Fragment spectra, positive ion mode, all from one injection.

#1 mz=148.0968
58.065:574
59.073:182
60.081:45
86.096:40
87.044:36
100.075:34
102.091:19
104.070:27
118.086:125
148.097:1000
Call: [M]+ of C6H14NO3. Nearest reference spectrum Serine betaine, OCC(C(=O)O)[N+](C)(C)C; the fit is partial, so an isomer is as likely. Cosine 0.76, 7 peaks. It comes off at 10.3 min.
Fragment ions: 148.097 C6H14NO3+ precursor | 118.086 C5H12NO2+ | 100.075 C5H10NO+ | 86.096 C5H12N+ | 60.081 C3H10N+ | 58.065 C3H8N+

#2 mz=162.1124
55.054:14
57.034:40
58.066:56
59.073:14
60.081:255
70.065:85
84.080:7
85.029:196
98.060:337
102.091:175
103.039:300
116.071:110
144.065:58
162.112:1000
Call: Formula C7H15NO3 ([M+H]+), rings plus double bonds: 1. No structure assigned. It comes off at 10.9 min.
Fragment ions: 162.112 C7H16NO3+ precursor | 116.071 C5H10NO2+ | 103.039 C4H7O3+ | 102.091 C5H12NO+ | 98.060 C5H8NO+ | 85.029 C4H5O2+ | 70.065 C4H8N+ | 60.081 C3H10N+ | 58.066 C3H8N+ | 57.034 C3H5O+ | 55.054 C4H7+

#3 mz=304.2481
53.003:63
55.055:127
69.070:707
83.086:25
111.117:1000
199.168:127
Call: No annotation. It comes off at 11.8 min.

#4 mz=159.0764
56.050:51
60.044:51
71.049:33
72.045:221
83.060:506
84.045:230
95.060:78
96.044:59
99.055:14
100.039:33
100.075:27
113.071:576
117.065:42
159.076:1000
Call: C6H10N2O3, seen as [M+H]+. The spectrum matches 5-hydroxyectoine, CC1=NC(C(=O)O)C(O)CN1 (MSI level 2). A positional isomer or stereoisomer could give the same spectrum. Compound class: Carboxylic acids and derivatives. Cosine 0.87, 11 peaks. It comes off at 12.0 min.
Fragment ions: 159.076 C6H11N2O3+ precursor | 117.065 C4H9N2O2+ | 113.071 C5H9N2O+ | 100.039 C4H6NO2+ | 99.055 C4H7N2O+ | 96.044 C5H6NO+ | 95.060 C5H7N2+ | 84.045 C4H6NO+ | 83.060 C4H7N2+ | 72.045 C3H6NO+ | 60.044 C2H6NO+ | 56.050 C3H6N+

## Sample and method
Sample origin: Homo sapiens
MS platform: Q Exactive
Clinical group: resistant hypertension patients
Material: urine
Smoking: NonSmoker
Method: pHILIC, Q Exactive, positive mode MS/MS
Extract: chloroform/methanol/water (1:3:1)
Dataset: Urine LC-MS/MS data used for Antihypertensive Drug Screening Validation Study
